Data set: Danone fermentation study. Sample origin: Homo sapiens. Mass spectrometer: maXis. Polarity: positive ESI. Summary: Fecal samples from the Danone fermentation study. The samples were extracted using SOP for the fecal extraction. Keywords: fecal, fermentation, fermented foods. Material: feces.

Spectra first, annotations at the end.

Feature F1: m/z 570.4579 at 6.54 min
strong (>30%): 553.4293 [C29H61O9+ (loss of NH3)] 570.4578 [precursor]
medium (5-30%): 85.1003 [C6H13+] 89.0589 [C4H9O2+] 133.0863 [C6H13O3+] 177.1119 [C8H17O4+] 554.4362
weak (<5%): 83.0851 99.1159 [C7H15+] 117.0914 [C6H13O2+] 127.1467 183.2133 221.1369 271.2641 309.1929 315.2917 327.1998 [C14H31O8+] 371.2251 372.2355 509.4088 555.4364 568.4423
Feature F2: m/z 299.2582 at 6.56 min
strong (>30%): 299.2577 [precursor]
medium (5-30%): 81.0694 [C6H9+] 83.0852 [C6H11+] 95.0855 [C7H11+] 97.1001 [C7H13+] 111.1155 123.1169 [C9H15+ (loss of C9H20O3)] 125.1320 [C9H17+ (loss of C9H18O3)] 141.1271 [C9H17O+ (loss of C9H18O2)] 245.2259 [C18H29+ (loss of 3 H2O)] 253.2522 [C17H33O+ (loss of CH2O2)] 263.2369 [C18H31O+ (loss of 2 H2O)] 281.2462 [C18H33O2+ (loss of H2O)]
weak (<5%): 107.0843 109.0998 137.1322 [C10H17+ (loss of C8H18O3)] 151.1106 [C10H15O+ (loss of C8H20O2)] 179.1445 235.2440 246.2315 264.2404 282.2503
Feature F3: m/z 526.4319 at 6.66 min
strong (>30%): 133.0855 509.4055 [C27H57O8+ (loss of NH3)] 526.4319 [precursor]
medium (5-30%): 85.1009 [C6H13+] 89.0590 177.1115 271.2620 [C17H35O2+] 327.2014 [C14H31O8+ (loss of C13H29N)] 510.4088
weak (<5%): 99.1168 [C7H15+] 113.1323 [C8H17+] 127.1472 134.0896 183.2100 221.1386 227.2379 283.1746 315.2896 318.2043 328.2040 421.3521 511.4116
Feature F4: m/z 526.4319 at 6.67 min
strong (>30%): 133.0859 509.4060 [C27H57O8+ (loss of NH3)] 526.4318 [precursor]
medium (5-30%): 85.1004 [C6H13+] 89.0589 177.1124 315.2896 327.2012 [C14H31O8+ (loss of C13H29N)] 510.4095 511.4092
weak (<5%): 90.0633 99.1156 113.1311 127.1486 134.0885 183.2088 221.1395 227.2349 265.1646 271.2623 [C17H35O2+] 328.2040 465.3844
Feature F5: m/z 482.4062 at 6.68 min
strong (>30%): 465.3793 [C25H53O7+ (loss of NH3)] 482.4070 [precursor]
medium (5-30%): 85.1000 89.0589 133.0858 177.1117 283.1749 [C12H27O7+ (loss of C13H29N)] 466.3833
weak (<5%): 99.1156 113.1344 127.1496 134.0900 183.2137 221.1374 227.2355 265.1672 271.2628 284.1782 315.2891 421.3526 465.2697 467.3854
Feature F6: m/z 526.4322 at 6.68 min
strong (>30%): 89.0595 509.4050 [C27H57O8+ (loss of NH3)] 526.4317 [precursor]
medium (5-30%): 85.1008 [C6H13+] 133.0855 177.1120 183.2106 [C13H27+] 271.2621 [C17H35O2+] 327.2030 510.4067
weak (<5%): 90.0632 99.1160 113.1318 127.1484 134.0897 221.1370 227.2362 283.1774 315.2896 328.2048 465.3765 511.4099
Feature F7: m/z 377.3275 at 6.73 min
strong (>30%): 89.0591 133.0860 195.1232 [C8H19O5+ (loss of C13H26)] 377.3262 [precursor]
medium (5-30%): 85.1009 [C6H13+] 107.0689 113.1344 127.1477 [C9H19+] 151.0951 177.1115 196.1255
weak (<5%): 86.1044 99.1160 114.1353 134.0888 141.1627 177.0811 178.1137 183.2097 [C13H27+ (loss of C8H18O5)] 227.2407 271.2571 333.2998
Feature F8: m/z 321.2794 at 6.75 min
strong (>30%): 321.2796 [precursor]
medium (5-30%): 81.0686 93.0675 95.0850 [C7H11+] 107.0848 [C8H11+] 121.1004 [C9H13+]
weak (<5%): 87.0443 [C4H7O2+] 89.0220 91.0534 [C7H7+] 97.0651 [C6H9O+] 105.0683 109.1039 113.0586 [C6H9O2+] 117.0728 119.0755 144.0828 147.1156 149.1335 175.1494 177.1649 193.1438 303.2681 [C21H35O+ (loss of H2O)]
Feature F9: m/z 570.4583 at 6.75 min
strong (>30%): 553.4312 [C29H61O9+ (loss of NH3)] 570.4583 [precursor]
medium (5-30%): 89.0589 [C4H9O2+] 133.0857 [C6H13O3+] 177.1123 [C8H17O4+] 371.2287 [C16H35O9+ (loss of C13H29N)] 554.4359
weak (<5%): 85.1002 [C6H13+] 99.1153 113.1316 117.0920 134.0890 183.2103 [C13H27+] 221.1379 [C10H21O5+] 265.1660 271.2631 [C17H35O2+] 283.1773 315.2905 327.2003 372.2316 509.4049 [C27H57O8+ (loss of C2H7NO)] 555.4367
Feature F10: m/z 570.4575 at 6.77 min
strong (>30%): 553.4311 [C29H61O9+ (loss of NH3)] 570.4583 [precursor]
medium (5-30%): 89.0591 [C4H9O2+] 133.0851 [C6H13O3+] 177.1123 [C8H17O4+] 371.2289 554.4352
weak (<5%): 85.1002 [C6H13+] 87.0447 113.1311 117.0913 127.1474 183.2115 221.1383 [C10H21O5+] 265.1664 271.2635 [C17H35O2+] 315.2902 327.2020 372.2332 509.4101 510.4166 555.4370
Feature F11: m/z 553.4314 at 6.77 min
strong (>30%): 89.0586 [C4H9O2+] 133.0854 [C6H13O3+] 177.1123 [C8H17O4+] 371.2270 [C16H35O9+ (loss of C13H26)] 553.4298 [precursor]
medium (5-30%): 85.1001 [C6H13+] 99.1160 [C7H15+] 113.1322 [C8H17+] 117.0908 [C6H13O2+] 127.1470 [C9H19+] 131.0720 134.0868 141.1632 [C10H21+] 183.2126 221.1391 227.2365 [C15H31O+] 271.2646 283.1763 315.2905 327.2027 372.2311 465.3828
Feature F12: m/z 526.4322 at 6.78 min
strong (>30%): 509.4053 [C27H57O8+ (loss of NH3)] 526.4316 [precursor]
medium (5-30%): 89.0594 133.0855 177.1124 183.2109 [C13H27+] 221.1384 315.2893 327.2023 [C14H31O8+ (loss of C13H29N)] 510.4082
weak (<5%): 85.1006 99.1162 113.1312 134.0900 178.1162 227.2396 265.1629 271.2631 [C17H35O2+] 283.1734 328.2034 465.3836 511.4104
Feature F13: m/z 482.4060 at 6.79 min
strong (>30%): 465.3787 [C25H53O7+ (loss of NH3)] 482.4046 [precursor]
medium (5-30%): 85.1007 [C6H13+] 89.0589 133.0853 177.1127 183.2118 283.1758 [C12H27O7+ (loss of C13H29N)] 466.3813
weak (<5%): 90.0626 99.1157 113.1317 127.1475 178.1153 195.1227 221.1394 227.2336 271.2629 284.1767 315.2879 421.3470 467.3816
Feature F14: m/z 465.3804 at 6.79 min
strong (>30%): 89.0590 133.0858 177.1117 283.1755 [C12H27O7+ (loss of C13H26)] 465.3788 [precursor]
medium (5-30%): 85.1007 [C6H13+] 87.0439 [C4H7O2+] 90.0618 99.1161 [C7H15+] 113.1318 [C8H17+] 117.0896 127.1464 183.2107 [C13H27+] 195.1225 [C8H19O5+] 227.2361 [C15H31O+] 239.1483 [C10H23O6+] 271.2644 284.1783 315.2917
weak (<5%): 107.0736 111.1166 [C8H15+] 265.1635 [C12H25O6+]
Feature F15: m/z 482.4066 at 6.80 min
strong (>30%): 283.1752 [C12H27O7+ (loss of C13H29N)] 465.3792 [C25H53O7+ (loss of NH3)] 482.4052 [precursor]
medium (5-30%): 89.0588 133.0857 177.1111 183.2110 [C13H27+] 466.3835
weak (<5%): 85.1002 99.1156 113.1315 127.1472 134.0887 195.1219 221.1406 227.2389 239.1462 271.2626 284.1792 315.2909 421.3538 467.3855
Feature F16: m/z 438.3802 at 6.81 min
strong (>30%): 421.3525 [C23H49O6+ (loss of NH3)]
medium (5-30%): 89.0591 133.0859 177.1130 239.1494 [C10H23O6+ (loss of C13H29N)] 422.3579 438.3797 [precursor]
weak (<5%): 85.1003 99.1163 134.0882 178.1188 183.2092 195.1229 221.1343 227.2379 240.1520 271.2646 315.2924 333.2983 377.3293 423.3569
Feature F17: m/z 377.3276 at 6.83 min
strong (>30%): 89.0590 133.0860 195.1229 [C8H19O5+ (loss of C13H26)] 377.3266 [precursor]
medium (5-30%): 85.1009 [C6H13+] 107.0677 113.1323 [C8H17+] 177.1131 183.2101 [C13H27+ (loss of C8H18O5)] 196.1254
weak (<5%): 90.0624 91.0638 99.1160 125.1331 127.1490 134.0887 149.0599 151.0957 [C6H15O4+] 178.1214 227.2356 271.2659 315.2898
Feature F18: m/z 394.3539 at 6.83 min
strong (>30%): 195.1232 [C8H19O5+ (loss of C13H29N)] 377.3271 [C21H45O5+ (loss of NH3)]
medium (5-30%): 89.0599 133.0857 151.0978 177.1115 378.3314
weak (<5%): 83.0849 85.0992 99.1155 100.0732 107.0698 113.1319 183.2085 184.2158 196.1250 271.2614 315.2927 333.2963 377.2402 379.3337 394.3573
Feature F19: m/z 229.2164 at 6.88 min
strong (>30%): 229.2161 [precursor]
medium (5-30%): 83.0856 [C6H11+ (loss of C8H18O2)] 85.1001 [C6H13+ (loss of C8H16O2)] 89.0571 97.1000 [C7H13+ (loss of C7H16O2)] 103.0756 [C5H11O2+ (loss of C9H18)]
weak (<5%): 81.0673 95.0861 [C7H11+ (loss of C7H18O2)] 97.0653 [C6H9O+ (loss of C8H20O)] 101.0452 107.0772 111.1146 117.0897 131.1138 135.1067 139.1122 149.0560 150.1358 173.1636 187.1725 208.1408 215.0234
Feature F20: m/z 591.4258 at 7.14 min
strong (>30%): 411.3622 [C29H47O+ (loss of C6H12O6)] 412.3656
medium (5-30%): 413.3685 429.3719 [C29H49O2+ (loss of C6H10O5)] 589.4299 591.4261 [precursor]
weak (<5%): 393.3510 430.3774

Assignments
F1 (570.4579): Likely formula C29H60O9 ([M+NH4]+, ion C29H64NO9+). (p = 0.95).
Structure candidates for C29H60O9 [M+NH4]+, most likely first: CCCCCCCCCCCCCOCCOCCOCCOCCOCCOCCOCCOCCO, p=0.33; CC(C)CCCCCCCCCCOCCOCCOCCOCCOCCOCCOCCOCCO, p=0.07; not listed, p=0.60
F2 (299.2582): Ion formula C18H35O3+; adduct and structure open.
F3 (526.4319): Likely formula C27H56O8 ([M+NH4]+, ion C27H60NO8+). Likely class: Organooxygen compounds.
Structure candidates for C27H56O8 [M+NH4]+, most likely first: CCCCCCCCCCCCCOCCOCCOCCOCCOCCOCCOCCO, p=0.23; CC(C)CCCCCCCCCCOCCOCCOCCOCCOCCOCCOCCO, p=0.16; not listed, p=0.61
F4 (526.4319): Likely formula C27H56O8 ([M+NH4]+, ion C27H60NO8+).
Structure candidates for C27H56O8 [M+NH4]+, most likely first: CCCCCCCCCCCCCOCCOCCOCCOCCOCCOCCOCCO, p=0.23; CC(C)CCCCCCCCCCOCCOCCOCCOCCOCCOCCOCCO, p=0.16; not listed, p=0.61
F5 (482.4062): Likely formula C25H52O7 ([M+NH4]+, ion C25H56NO7+).
Structure candidates for C25H52O7 [M+NH4]+, most likely first: CCCCCCCCCCCCCOCCOCCOCCOCCOCCOCCO, p=0.33; CC(C)CCCCCCCCCCOCCOCCOCCOCCOCCOCCO, p=0.15; not listed, p=0.52
F6 (526.4322): Likely formula C27H56O8 ([M+NH4]+, ion C27H60NO8+).
Structure candidates for C27H56O8 [M+NH4]+, most likely first: CCCCCCCCCCCCCOCCOCCOCCOCCOCCOCCOCCO, p=0.23; CC(C)CCCCCCCCCCOCCOCCOCCOCCOCCOCCOCCO, p=0.16; not listed, p=0.61
F7 (377.3275): Likely formula C21H44O5 ([M+H]+, ion C21H45O5+). Likely class: Organooxygen compounds.
Structure candidates for C21H44O5 [M+H]+, most likely first: 2-[2-[2-(2-tridecoxyethoxy)ethoxy]ethoxy]ethanol, CCCCCCCCCCCCCOCCOCCOCCOCCO, p=0.43; 2-[2-[2-[2-(11-methyldodecoxy)ethoxy]ethoxy]ethoxy]ethanol, CC(C)CCCCCCCCCCOCCOCCOCCOCCO, p=0.05; not listed, p=0.52
F8 (321.2794): Ion formula C21H37O2+; adduct and structure open. (p = 1.00).
Structure candidates for C21H36O2 [M+H]+, most likely first: pregnanediol, CC(O)C1CCC2C3CCC4CC(O)CCC4(C)C3CCC12C, p=0.30; COC1CC2(C)C(C)CCC2C2CCC3CC(O)CCC3(C)C12, p=0.10; COCC12CCC(O)CC1CCC1C3CCC(C)C3(C)CCC12, p=0.08; COC1CC2(C)C(CCC3C4CCC(C)C4(C)CCC32)CC1O, p=0.08; not listed, p=0.44
F9 (570.4583): Likely formula C29H60O9 ([M+NH4]+, ion C29H64NO9+). (p = 0.97).
Structure candidates for C29H60O9 [M+NH4]+, most likely first: CCCCCCCCCCCCCOCCOCCOCCOCCOCCOCCOCCOCCO, p=0.33; CC(C)CCCCCCCCCCOCCOCCOCCOCCOCCOCCOCCOCCO, p=0.07; not listed, p=0.60
F10 (570.4575): Likely formula C29H60O9 ([M+NH4]+, ion C29H64NO9+). (p = 0.97).
Structure candidates for C29H60O9 [M+NH4]+, most likely first: CCCCCCCCCCCCCOCCOCCOCCOCCOCCOCCOCCOCCO, p=0.33; CC(C)CCCCCCCCCCOCCOCCOCCOCCOCCOCCOCCOCCO, p=0.07; not listed, p=0.60
F11 (553.4314): Likely formula C29H60O9 ([M+H]+, ion C29H61O9+). Likely class: Organooxygen compounds. (p = 0.98).
Structure candidates for C29H60O9 [M+H]+, most likely first: CCCCCCCCCCCCCOCCOCCOCCOCCOCCOCCOCCOCCO, p=0.36; CC(C)CCCCCCCCCCOCCOCCOCCOCCOCCOCCOCCOCCO, p=0.05; not listed, p=0.59
F12 (526.4322): Likely formula C27H56O8 ([M+NH4]+, ion C27H60NO8+). (p = 0.92).
Structure candidates for C27H56O8 [M+NH4]+, most likely first: CCCCCCCCCCCCCOCCOCCOCCOCCOCCOCCOCCO, p=0.23; CC(C)CCCCCCCCCCOCCOCCOCCOCCOCCOCCOCCO, p=0.16; not listed, p=0.61
F13 (482.4060): Likely formula C25H52O7 ([M+NH4]+, ion C25H56NO7+).
Structure candidates for C25H52O7 [M+NH4]+, most likely first: CCCCCCCCCCCCCOCCOCCOCCOCCOCCOCCO, p=0.33; CC(C)CCCCCCCCCCOCCOCCOCCOCCOCCOCCO, p=0.15; not listed, p=0.52
F14 (465.3804): Likely formula C25H52O7 ([M+H]+, ion C25H53O7+). (p = 0.99).
Structure candidates for C25H52O7 [M+H]+, most likely first: CCCCCCCCCCCCCOCCOCCOCCOCCOCCOCCO, p=0.34; CC(C)CCCCCCCCCCOCCOCCOCCOCCOCCOCCO, p=0.13; not listed, p=0.53
F15 (482.4066): Likely formula C25H52O7 ([M+NH4]+, ion C25H56NO7+).
Structure candidates for C25H52O7 [M+NH4]+, most likely first: CCCCCCCCCCCCCOCCOCCOCCOCCOCCOCCO, p=0.33; CC(C)CCCCCCCCCCOCCOCCOCCOCCOCCOCCO, p=0.15; not listed, p=0.52
F16 (438.3802): Likely formula C23H48O6 ([M+NH4]+, ion C23H52NO6+). (p = 0.97).
Structure candidates for C23H48O6 [M+NH4]+, most likely first: 2-[2-[2-[2-(2-tridecoxyethoxy)ethoxy]ethoxy]ethoxy]ethanol, CCCCCCCCCCCCCOCCOCCOCCOCCOCCO, p=0.37; CCCCCCCCCCC(C)COCCOCCOCCOCCOCCO (in silico), p=0.03; not listed, p=0.60
F17 (377.3276): Ion formula C21H45O5+; adduct and structure open.
F18 (394.3539): Likely formula C21H44O5 ([M+NH4]+, ion C21H48NO5+). (p = 0.92).
Structure candidates for C21H44O5 [M+NH4]+, most likely first: 2-[2-[2-(2-tridecoxyethoxy)ethoxy]ethoxy]ethanol, CCCCCCCCCCCCCOCCOCCOCCOCCO, p=0.26; 2-[2-[2-[2-(11-methyldodecoxy)ethoxy]ethoxy]ethoxy]ethanol, CC(C)CCCCCCCCCCOCCOCCOCCOCCO, p=0.03; not listed, p=0.71
F19 (229.2164): Ion formula C14H29O2+; adduct and structure open. Likely class: Fatty Acyls. (p = 1.00)
F20 (591.4258): Likely formula C35H58O7 ([M+H]+, ion C35H59O7+). (p = 0.95).
Structure candidates for C35H58O7 [M+H]+, most likely first: CCC(CCC(C)C1CCC2C3C(=O)C=C4CC(OC5OC(CO)C(O)C(O)C5O)CCC4(C)C3CCC12C)C(C)C, p=0.47; not listed, p=0.53
